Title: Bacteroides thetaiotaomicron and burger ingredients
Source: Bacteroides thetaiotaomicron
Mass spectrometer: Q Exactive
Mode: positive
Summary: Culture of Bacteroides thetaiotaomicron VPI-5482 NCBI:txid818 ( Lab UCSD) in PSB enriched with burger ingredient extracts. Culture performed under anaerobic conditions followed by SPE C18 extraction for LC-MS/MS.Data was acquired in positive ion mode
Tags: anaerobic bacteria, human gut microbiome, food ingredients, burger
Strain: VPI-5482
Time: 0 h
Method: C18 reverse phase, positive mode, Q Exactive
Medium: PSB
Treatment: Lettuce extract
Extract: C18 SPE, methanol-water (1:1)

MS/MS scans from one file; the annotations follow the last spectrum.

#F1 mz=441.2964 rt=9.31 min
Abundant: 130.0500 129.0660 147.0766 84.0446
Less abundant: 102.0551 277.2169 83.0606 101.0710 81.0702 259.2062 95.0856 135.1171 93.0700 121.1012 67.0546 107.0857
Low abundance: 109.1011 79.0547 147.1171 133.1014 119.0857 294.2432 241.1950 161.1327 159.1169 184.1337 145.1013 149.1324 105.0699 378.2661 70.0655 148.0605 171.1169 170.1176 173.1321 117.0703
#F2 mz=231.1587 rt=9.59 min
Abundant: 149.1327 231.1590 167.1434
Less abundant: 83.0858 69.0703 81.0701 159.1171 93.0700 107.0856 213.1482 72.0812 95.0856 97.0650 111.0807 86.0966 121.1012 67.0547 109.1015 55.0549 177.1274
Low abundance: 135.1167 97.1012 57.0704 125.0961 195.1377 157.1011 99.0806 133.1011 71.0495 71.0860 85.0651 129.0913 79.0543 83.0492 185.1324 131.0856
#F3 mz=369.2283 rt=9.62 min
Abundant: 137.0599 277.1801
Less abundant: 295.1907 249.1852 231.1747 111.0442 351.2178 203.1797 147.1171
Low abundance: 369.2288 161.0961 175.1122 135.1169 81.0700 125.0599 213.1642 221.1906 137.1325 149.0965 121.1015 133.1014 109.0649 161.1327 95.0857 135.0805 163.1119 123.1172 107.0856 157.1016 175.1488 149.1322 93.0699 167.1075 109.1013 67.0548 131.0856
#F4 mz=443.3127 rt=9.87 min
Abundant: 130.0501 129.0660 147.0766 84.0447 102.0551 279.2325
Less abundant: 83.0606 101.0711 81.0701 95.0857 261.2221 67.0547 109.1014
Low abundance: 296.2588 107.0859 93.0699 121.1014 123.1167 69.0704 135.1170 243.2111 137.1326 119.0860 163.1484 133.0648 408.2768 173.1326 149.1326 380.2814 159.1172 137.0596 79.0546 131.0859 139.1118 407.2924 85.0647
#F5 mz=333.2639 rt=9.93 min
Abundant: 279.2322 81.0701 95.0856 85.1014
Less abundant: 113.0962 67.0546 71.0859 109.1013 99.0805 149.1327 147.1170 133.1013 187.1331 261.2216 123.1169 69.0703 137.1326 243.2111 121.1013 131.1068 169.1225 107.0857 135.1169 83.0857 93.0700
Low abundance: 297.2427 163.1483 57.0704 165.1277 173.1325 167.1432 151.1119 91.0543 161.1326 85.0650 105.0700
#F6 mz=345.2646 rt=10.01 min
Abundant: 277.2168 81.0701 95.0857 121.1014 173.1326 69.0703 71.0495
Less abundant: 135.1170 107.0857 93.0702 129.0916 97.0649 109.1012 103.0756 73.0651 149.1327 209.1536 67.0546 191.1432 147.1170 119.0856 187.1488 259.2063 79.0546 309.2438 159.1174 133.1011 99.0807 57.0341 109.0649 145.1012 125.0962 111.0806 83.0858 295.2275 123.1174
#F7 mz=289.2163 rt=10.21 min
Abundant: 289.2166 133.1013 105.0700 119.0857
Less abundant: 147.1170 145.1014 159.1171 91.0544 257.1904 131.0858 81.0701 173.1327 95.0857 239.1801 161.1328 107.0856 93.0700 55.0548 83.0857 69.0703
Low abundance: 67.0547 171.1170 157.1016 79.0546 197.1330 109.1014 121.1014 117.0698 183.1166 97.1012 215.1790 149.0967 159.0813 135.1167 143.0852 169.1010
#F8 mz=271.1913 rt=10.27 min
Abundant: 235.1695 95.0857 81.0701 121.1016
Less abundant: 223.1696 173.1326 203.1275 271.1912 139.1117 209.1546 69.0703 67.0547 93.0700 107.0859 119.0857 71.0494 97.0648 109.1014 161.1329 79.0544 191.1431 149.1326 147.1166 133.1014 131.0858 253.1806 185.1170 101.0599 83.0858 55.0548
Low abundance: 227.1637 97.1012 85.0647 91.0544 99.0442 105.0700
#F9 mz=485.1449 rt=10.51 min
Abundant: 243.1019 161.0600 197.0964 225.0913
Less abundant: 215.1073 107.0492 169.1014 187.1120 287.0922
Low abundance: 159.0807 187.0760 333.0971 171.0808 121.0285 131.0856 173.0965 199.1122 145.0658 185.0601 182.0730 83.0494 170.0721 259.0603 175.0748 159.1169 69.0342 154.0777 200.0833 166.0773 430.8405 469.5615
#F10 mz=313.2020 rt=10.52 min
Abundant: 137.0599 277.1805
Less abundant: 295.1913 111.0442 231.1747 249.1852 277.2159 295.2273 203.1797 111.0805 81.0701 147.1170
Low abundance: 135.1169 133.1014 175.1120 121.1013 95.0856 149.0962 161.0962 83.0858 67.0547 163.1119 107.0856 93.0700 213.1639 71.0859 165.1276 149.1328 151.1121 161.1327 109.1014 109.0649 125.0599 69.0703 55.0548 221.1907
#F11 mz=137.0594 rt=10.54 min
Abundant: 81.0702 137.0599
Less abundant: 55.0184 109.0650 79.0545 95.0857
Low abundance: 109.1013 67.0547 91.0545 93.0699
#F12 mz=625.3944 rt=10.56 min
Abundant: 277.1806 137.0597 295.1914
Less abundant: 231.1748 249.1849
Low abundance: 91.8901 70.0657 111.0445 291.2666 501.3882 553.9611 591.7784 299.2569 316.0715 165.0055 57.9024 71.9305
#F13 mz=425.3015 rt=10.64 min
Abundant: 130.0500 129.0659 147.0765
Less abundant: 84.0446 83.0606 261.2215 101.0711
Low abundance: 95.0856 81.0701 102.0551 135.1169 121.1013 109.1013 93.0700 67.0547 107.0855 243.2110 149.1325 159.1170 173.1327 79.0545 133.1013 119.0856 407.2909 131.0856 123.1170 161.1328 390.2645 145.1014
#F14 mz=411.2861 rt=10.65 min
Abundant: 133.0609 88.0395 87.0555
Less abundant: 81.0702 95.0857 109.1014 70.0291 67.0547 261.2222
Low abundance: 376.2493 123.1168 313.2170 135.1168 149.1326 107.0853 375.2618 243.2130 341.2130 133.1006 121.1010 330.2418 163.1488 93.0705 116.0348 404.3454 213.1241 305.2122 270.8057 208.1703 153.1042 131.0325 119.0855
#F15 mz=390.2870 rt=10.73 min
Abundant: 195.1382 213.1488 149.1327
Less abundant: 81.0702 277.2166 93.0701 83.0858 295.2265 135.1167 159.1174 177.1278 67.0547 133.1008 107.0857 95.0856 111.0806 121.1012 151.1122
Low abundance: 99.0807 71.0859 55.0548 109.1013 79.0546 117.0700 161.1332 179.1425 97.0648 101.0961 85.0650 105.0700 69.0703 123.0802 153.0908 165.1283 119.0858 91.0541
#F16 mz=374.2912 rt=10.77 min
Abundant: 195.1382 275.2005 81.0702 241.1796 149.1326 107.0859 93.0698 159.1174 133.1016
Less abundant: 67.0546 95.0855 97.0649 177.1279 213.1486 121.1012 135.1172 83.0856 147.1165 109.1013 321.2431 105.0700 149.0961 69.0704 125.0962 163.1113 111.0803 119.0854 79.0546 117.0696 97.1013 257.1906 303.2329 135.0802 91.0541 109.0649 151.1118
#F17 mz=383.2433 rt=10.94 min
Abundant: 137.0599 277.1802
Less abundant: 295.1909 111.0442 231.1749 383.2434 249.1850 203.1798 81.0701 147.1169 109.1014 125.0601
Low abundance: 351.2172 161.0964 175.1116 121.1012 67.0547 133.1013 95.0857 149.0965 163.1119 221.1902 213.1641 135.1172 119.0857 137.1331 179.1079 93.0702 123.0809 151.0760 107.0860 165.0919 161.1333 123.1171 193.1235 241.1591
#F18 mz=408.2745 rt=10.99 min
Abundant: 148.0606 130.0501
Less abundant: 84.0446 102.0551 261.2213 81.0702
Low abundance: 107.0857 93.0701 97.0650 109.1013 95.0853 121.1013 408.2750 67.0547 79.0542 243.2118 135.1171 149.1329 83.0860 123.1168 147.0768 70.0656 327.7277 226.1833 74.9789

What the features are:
F1 (441.2964): Ion C23H41N2O6+, likely [M+H]+ of C23H40N2O6; structure open. Class: Carboxylic acids and derivatives. Estimated probability 0.91.
Assigned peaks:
- 67.0546 C5H7+
- 79.0547 C6H7+
- 81.0702 C6H9+
- 83.0606 C4H7N2+
- 84.0446 C4H6NO+
- 93.0700 C7H9+
- 95.0856 C7H11+
- 101.0710 C4H9N2O+
- 102.0551 C4H8NO2+
- 107.0857 C8H11+
- 109.1011 C8H13+
- 119.0857 C9H11+
- 121.1012 C9H13+
- 129.0660 C5H9N2O2+
- 130.0500 C5H8NO3+
- 133.1014 C10H13+
- 135.1171 C10H15+
- 147.0766 C5H11N2O3+
- 147.1171 C11H15+
- 159.1169 C12H15+
- 161.1327 C12H17+
- 241.1950 C18H25+
- 259.2062 C18H27O+
- 277.2169 C18H29O2+
- 294.2432 C18H32NO2+
F2 (231.1587): Level 2: Dodecanedioic acid | C12H22O4 | [M+H]+ | O=C(O)CCCCCCCCCCC(=O)O Shorthand FA 12:1;O2. Chain isomers are possible. Compound class: Lipids and lipid-like molecules / Fatty Acyls.
Assigned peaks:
- 55.0549 C4H7+
- 57.0704 C4H9+
- 67.0547 C5H7+
- 69.0703 C5H9+
- 71.0495 C4H7O+
- 71.0860 C5H11+
- 79.0543 C6H7+
- 81.0701 C6H9+
- 83.0492 C5H7O+
- 83.0858 C6H11+
- 85.0651 C5H9O+
- 93.0700 C7H9+
- 95.0856 C7H11+
- 97.0650 C6H9O+
- 97.1012 C7H13+
- 99.0806 C6H11O+
- 107.0856 C8H11+
- 109.1015 C8H13+
- 111.0807 C7H11O+
- 121.1012 C9H13+
- 125.0961 C8H13O+
- 129.0913 C7H13O2+
- 131.0856 C10H11+
- 133.1011 C10H13+ (loss of C2H10O4)
- 135.1167 C10H15+ (loss of C2H8O4)
- 149.1327 C11H17+ (loss of CH6O4)
- 159.1171 C12H15+ (loss of H8O4)
- 167.1434 C11H19O+ (loss of CH2O2 + H2O)
- 177.1274 C12H17O+ (loss of 3 H2O)
- 195.1377 C12H19O2+ (loss of 2 H2O)
- 213.1482 C12H21O3+ (loss of H2O)
- 231.1590 precursor
F3 (369.2283): Composition C20H33O6+; not identified further. Estimated probability 0.92.
Assigned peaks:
- 81.0700 C6H9+
- 95.0857 C7H11+
- 109.0649 C7H9O+
- 111.0442 C6H7O2+
- 121.1015 C9H13+
- 125.0599 C7H9O2+
- 133.1014 C10H13+
- 135.1169 C10H15+
- 137.0599 C8H9O2+
- 137.1325 C10H17+
- 147.1171 C11H15+
- 149.0965 C10H13O+
- 161.0961 C11H13O+
- 161.1327 C12H17+
- 175.1122 C12H15O+
- 203.1797 C15H23+
- 221.1906 C15H25O+
- 231.1747 C16H23O+
- 249.1852 C16H25O2+
- 277.1801 C17H25O3+ (loss of C3H8O3)
- 295.1907 C17H27O4+ (loss of C3H6O2)
- 351.2178 C20H31O5+ (loss of H2O)
- 369.2288 precursor
F4 (443.3127): Ion C23H43N2O6+, likely [M+H]+ of C23H42N2O6; structure open. Class: Carboxylic acids and derivatives.
Assigned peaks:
- 67.0547 C5H7+
- 69.0704 C5H9+
- 81.0701 C6H9+
- 83.0606 C4H7N2+
- 84.0447 C4H6NO+
- 93.0699 C7H9+
- 95.0857 C7H11+
- 101.0711 C4H9N2O+
- 102.0551 C4H8NO2+
- 107.0859 C8H11+
- 109.1014 C8H13+
- 121.1014 C9H13+
- 123.1167 C9H15+
- 129.0660 C5H9N2O2+
- 130.0501 C5H8NO3+
- 135.1170 C10H15+
- 147.0766 C5H11N2O3+
- 243.2111 C18H27+
- 261.2221 C18H29O+
- 279.2325 C18H31O2+
- 296.2588 C18H34NO2+
F5 (333.2639): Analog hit: FA 18:1;O2 | [M+H]+ | delta +18.0106 | +H2O. That gives C18H37O5+. Likely change: water added: a hydrated form, or a less dehydrated ion of the same compound.
Assigned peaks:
- 57.0704 C4H9+
- 67.0546 C5H7+
- 69.0703 C5H9+
- 71.0859 C5H11+
- 81.0701 C6H9+
- 83.0857 C6H11+
- 85.0650 C5H9O+
- 85.1014 C6H13+
- 91.0543 C7H7+
- 93.0700 C7H9+
- 95.0856 C7H11+
- 99.0805 C6H11O+
- 107.0857 C8H11+
- 109.1013 C8H13+
- 113.0962 C7H13O+
- 121.1013 C9H13+
- 123.1169 C9H15+
- 131.1068 C7H15O2+
- 133.1013 C10H13+
- 135.1169 C10H15+
- 137.1326 C10H17+
- 147.1170 C11H15+
- 149.1327 C11H17+
- 151.1119 C10H15O+
- 161.1326 C12H17+
- 163.1483 C12H19+
- 165.1277 C11H17O+
- 167.1432 C11H19O+
- 169.1225 C10H17O2+
- 173.1325 C13H17+
- 187.1331 C10H19O3+
- 243.2111 C18H27+ (loss of H10O5)
- 261.2216 C18H29O+ (loss of H8O4)
- 279.2322 C18H31O2+ (loss of 3 H2O)
- 297.2427 C18H33O3+ (loss of 2 H2O)
F6 (345.2646): Composition C19H37O5+; not identified further. This ion alone may not settle the call.
Assigned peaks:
- 57.0341 C3H5O+
- 67.0546 C5H7+
- 69.0703 C5H9+
- 71.0495 C4H7O+
- 73.0651 C4H9O+
- 79.0546 C6H7+
- 81.0701 C6H9+
- 83.0858 C6H11+
- 93.0702 C7H9+
- 95.0857 C7H11+
- 97.0649 C6H9O+
- 99.0807 C6H11O+
- 103.0756 C5H11O2+
- 107.0857 C8H11+
- 109.0649 C7H9O+
- 109.1012 C8H13+
- 111.0806 C7H11O+
- 119.0856 C9H11+
- 121.1014 C9H13+
- 123.1174 C9H15+
- 125.0962 C8H13O+
- 129.0916 C7H13O2+
- 133.1011 C10H13+
- 135.1170 C10H15+
- 145.1012 C11H13+
- 147.1170 C11H15+
- 149.1327 C11H17+
- 159.1174 C12H15+
- 173.1326 C13H17+
- 187.1488 C14H19+
- 259.2063 C18H27O+ (loss of CH10O4)
- 277.2168 C18H29O2+ (loss of CH8O3)
- 295.2275 C18H31O3+ (loss of CH6O2)
- 309.2438 C19H33O3+ (loss of 2 H2O)
F7 (289.2163): Composition C19H29O2+; not identified further.
Assigned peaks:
- 55.0548 C4H7+
- 67.0547 C5H7+
- 69.0703 C5H9+
- 79.0546 C6H7+
- 81.0701 C6H9+
- 83.0857 C6H11+
- 91.0544 C7H7+
- 93.0700 C7H9+
- 95.0857 C7H11+
- 97.1012 C7H13+
- 105.0700 C8H9+
- 107.0856 C8H11+
- 109.1014 C8H13+
- 117.0698 C9H9+
- 119.0857 C9H11+
- 121.1014 C9H13+
- 131.0858 C10H11+
- 133.1013 C10H13+
- 135.1167 C10H15+
- 143.0852 C11H11+
- 145.1014 C11H13+
- 147.1170 C11H15+
- 149.0967 C10H13O+
- 157.1016 C12H13+
- 159.0813 C11H11O+
- 159.1171 C12H15+
- 161.1328 C12H17+
- 171.1170 C13H15+
- 173.1327 C13H17+
- 215.1790 C16H23+ (loss of C3H6O2)
- 239.1801 C18H23+ (loss of CH6O2)
- 257.1904 C18H25O+ (loss of CH4O)
- 289.2166 precursor
F8 (271.1913): Ion C15H27O4+, likely [M+H]+ of C15H26O4; structure open.
Ranked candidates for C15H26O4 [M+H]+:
- 34% Ethylene brassylate, O=C1CCCCCCCCCCCC(=O)OCCO1
- 14% CC1(CO)C(O)CCC2(C)C1CCCC21OCCO1
- 52% not listed
Assigned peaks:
- 55.0548 C4H7+
- 67.0547 C5H7+
- 69.0703 C5H9+
- 71.0494 C4H7O+
- 79.0544 C6H7+
- 81.0701 C6H9+
- 83.0858 C6H11+
- 85.0647 C5H9O+
- 91.0544 C7H7+
- 93.0700 C7H9+
- 95.0857 C7H11+
- 97.0648 C6H9O+
- 97.1012 C7H13+
- 99.0442 C5H7O2+
- 101.0599 C5H9O2+
- 105.0700 C8H9+
- 107.0859 C8H11+
- 109.1014 C8H13+
- 119.0857 C9H11+
- 121.1016 C9H13+
- 131.0858 C10H11+
- 133.1014 C10H13+
- 139.1117 C9H15O+
- 147.1166 C11H15+
- 149.1326 C11H17+
- 161.1329 C12H17+
- 173.1326 C13H17+ (loss of C2H10O4)
- 185.1170 C10H17O3+ (loss of C5H10O)
- 191.1431 C13H19O+ (loss of C2H8O3)
- 203.1275 C10H19O4+ (loss of C5H8)
- 209.1546 C13H21O2+ (loss of C2H6O2)
- 223.1696 C14H23O2+ (loss of CH4O2)
- 227.1637 C13H23O3+ (loss of C2H4O)
- 235.1695 C15H23O2+ (loss of 2 H2O)
- 253.1806 C15H25O3+ (loss of H2O)
- 271.1912 precursor
F9 (485.1449): Composition C25H25O10+; not identified further. Class: Carboxylic acids and derivatives. Estimated probability 0.97.
Assigned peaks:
- 107.0492 C7H7O+
- 121.0285 C7H5O2+
- 131.0856 C10H11+
- 159.0807 C11H11O+
- 161.0600 C10H9O2+
- 169.1014 C13H13+
- 171.0808 C12H11O+
- 187.0760 C12H11O2+
- 187.1120 C13H15O+
- 197.0964 C14H13O+
- 215.1073 C14H15O2+
- 225.0913 C15H13O2+
- 243.1019 C15H15O3+
- 287.0922 C16H15O5+
- 333.0971 C17H17O7+
F10 (313.2020): Composition C17H29O5+; not identified further. Estimated probability 0.99.
Assigned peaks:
- 67.0547 C5H7+
- 71.0859 C5H11+
- 81.0701 C6H9+
- 83.0858 C6H11+
- 93.0700 C7H9+
- 95.0856 C7H11+
- 107.0856 C8H11+
- 111.0442 C6H7O2+
- 111.0805 C7H11O+
- 121.1013 C9H13+
- 133.1014 C10H13+
- 135.1169 C10H15+
- 137.0599 C8H9O2+
- 147.1170 C11H15+
- 149.0962 C10H13O+
- 161.0962 C11H13O+
- 163.1119 C11H15O+
- 165.1276 C11H17O+
- 203.1797 C15H23+
- 213.1639 C16H21+
- 231.1747 C16H23O+ (loss of CH6O4)
- 249.1852 C16H25O2+ (loss of CH2O2 + H2O)
- 277.1805 C17H25O3+ (loss of 2 H2O)
- 295.1913 C17H27O4+ (loss of H2O)
F11 (137.0594): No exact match. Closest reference: 4-Methylcatechol, Cc1ccc(O)c(O)c1 ([M+H]+ 125.0597), shifted by +12.0000 (+C). Ion C8H9O2+, neutral C8H8O2. Treat the relationship as a lead only. Co-elutes with F10, which gives this ion as a fragment: possibly formed in the source.
Assigned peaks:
- 55.0184 C3H3O+ (loss of C5H6O)
- 67.0547 C5H7+ (loss of C3H2O2)
- 79.0545 C6H7+ (loss of C2H2O2)
- 81.0702 C6H9+ (loss of C2O2)
- 91.0545 C7H7+ (loss of CH2O2)
- 93.0699 C7H9+ (loss of CO2)
- 109.0650 C7H9O+ (loss of CO)
- 137.0599 precursor
F12 (625.3944): Composition C34H57O10+; not identified further.
Assigned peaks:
- 111.0445 C6H7O2+
- 137.0597 C8H9O2+
- 231.1748 C16H23O+
- 249.1849 C16H25O2+
- 277.1806 C17H25O3+
- 295.1914 C17H27O4+
F13 (425.3015): Ion C23H41N2O5+, likely [M+H]+ of C23H40N2O5; structure open. Class: Carboxylic acids and derivatives. Estimated probability 0.90.
Assigned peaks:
- 67.0547 C5H7+
- 81.0701 C6H9+
- 83.0606 C4H7N2+
- 84.0446 C4H6NO+
- 93.0700 C7H9+
- 95.0856 C7H11+
- 101.0711 C4H9N2O+
- 102.0551 C4H8NO2+
- 107.0855 C8H11+
- 109.1013 C8H13+
- 121.1013 C9H13+
- 129.0659 C5H9N2O2+
- 130.0500 C5H8NO3+
- 135.1169 C10H15+
- 147.0765 C5H11N2O3+
- 261.2215 C18H29O+
F14 (411.2861): Ion C22H39N2O5+, likely [M+H]+ of C22H38N2O5; structure open. Class: Carboxylic acids and derivatives. Estimated probability 0.93.
Assigned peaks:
- 67.0547 C5H7+
- 70.0291 C3H4NO+
- 81.0702 C6H9+
- 87.0555 C3H7N2O+
- 88.0395 C3H6NO2+
- 95.0857 C7H11+
- 107.0853 C8H11+
- 109.1014 C8H13+
- 123.1168 C9H15+
- 133.0609 C4H9N2O3+
- 135.1168 C10H15+
- 149.1326 C11H17+
- 261.2222 C18H29O+
- 313.2170 C21H29O2+ (loss of CH10N2O3)
- 376.2493 C22H34NO4+ (loss of H2O + NH3)
F15 (390.2870): Ion C20H40NO6+, likely [M+NH4]+ of C20H36O6; structure open. Estimated probability 0.98.
Assigned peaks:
- 55.0548 C4H7+
- 67.0547 C5H7+
- 69.0703 C5H9+
- 71.0859 C5H11+
- 79.0546 C6H7+
- 81.0702 C6H9+
- 83.0858 C6H11+
- 85.0650 C5H9O+
- 93.0701 C7H9+
- 95.0856 C7H11+
- 97.0648 C6H9O+
- 99.0807 C6H11O+
- 101.0961 C6H13O+
- 105.0700 C8H9+
- 107.0857 C8H11+
- 109.1013 C8H13+
- 111.0806 C7H11O+
- 117.0700 C9H9+
- 121.1012 C9H13+
- 123.0802 C8H11O+
- 133.1008 C10H13+
- 135.1167 C10H15+
- 149.1327 C11H17+
- 151.1122 C10H15O+
- 153.0908 C9H13O2+
- 159.1174 C12H15+
- 161.1332 C12H17+
- 177.1278 C12H17O+
- 179.1425 C12H19O+
- 195.1382 C12H19O2+
- 213.1488 C12H21O3+
- 277.2166 C18H29O2+
- 295.2265 C18H31O3+ (loss of C2H9NO3)
F16 (374.2912): Ion C20H40NO5+, likely [M+NH4]+ of C20H36O5; structure open. Class: Fatty Acyls.
Assigned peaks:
- 67.0546 C5H7+
- 69.0704 C5H9+
- 79.0546 C6H7+
- 81.0702 C6H9+
- 83.0856 C6H11+
- 91.0541 C7H7+
- 93.0698 C7H9+
- 95.0855 C7H11+
- 97.0649 C6H9O+
- 97.1013 C7H13+
- 105.0700 C8H9+
- 107.0859 C8H11+
- 109.0649 C7H9O+
- 109.1013 C8H13+
- 111.0803 C7H11O+
- 117.0696 C9H9+
- 119.0854 C9H11+
- 121.1012 C9H13+
- 125.0962 C8H13O+
- 133.1016 C10H13+
- 135.0802 C9H11O+
- 135.1172 C10H15+
- 147.1165 C11H15+
- 149.0961 C10H13O+
- 149.1326 C11H17+
- 151.1118 C10H15O+
- 159.1174 C12H15+
- 163.1113 C11H15O+
- 177.1279 C12H17O+
- 195.1382 C12H19O2+
- 213.1486 C12H21O3+
- 241.1796 C14H25O3+
- 257.1906 C18H25O+
- 275.2005 C18H27O2+ (loss of C2H13NO3)
- 303.2329 C20H31O2+ (loss of H9NO3)
- 321.2431 C20H33O3+ (loss of 2 H2O + NH3)
F17 (383.2433): Composition C21H35O6+; not identified further. Estimated probability 0.90.
Assigned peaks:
- 67.0547 C5H7+
- 81.0701 C6H9+
- 95.0857 C7H11+
- 109.1014 C8H13+
- 111.0442 C6H7O2+
- 119.0857 C9H11+
- 121.1012 C9H13+
- 125.0601 C7H9O2+
- 133.1013 C10H13+
- 135.1172 C10H15+
- 137.0599 C8H9O2+
- 137.1331 C10H17+
- 147.1169 C11H15+
- 149.0965 C10H13O+
- 161.0964 C11H13O+
- 163.1119 C11H15O+
- 175.1116 C12H15O+
- 203.1798 C15H23+
- 221.1902 C15H25O+
- 231.1749 C16H23O+
- 249.1850 C16H25O2+
- 277.1802 C17H25O3+
- 295.1909 C17H27O4+ (loss of C4H8O2)
- 351.2172 C20H31O5+ (loss of CH4O)
- 383.2434 precursor
F18 (408.2745): Level 3: related to FA 18:1 amide of glutamic acid, with -H4 (-4.0313 Da). Formula C23H37NO5, [M+H]+. Suggests four fewer hydrogens (two more double bonds or rings).
Assigned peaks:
- 79.0542 C6H7+
- 81.0702 C6H9+
- 83.0860 C6H11+
- 84.0446 C4H6NO+
- 93.0701 C7H9+
- 95.0853 C7H11+
- 102.0551 C4H8NO2+
- 107.0857 C8H11+
- 109.1013 C8H13+
- 121.1013 C9H13+
- 123.1168 C9H15+
- 130.0501 C5H8NO3+
- 135.1171 C10H15+
- 148.0606 C5H10NO4+
- 149.1329 C11H17+
- 243.2118 C18H27+
- 261.2213 C18H29O+
- 408.2750 precursor
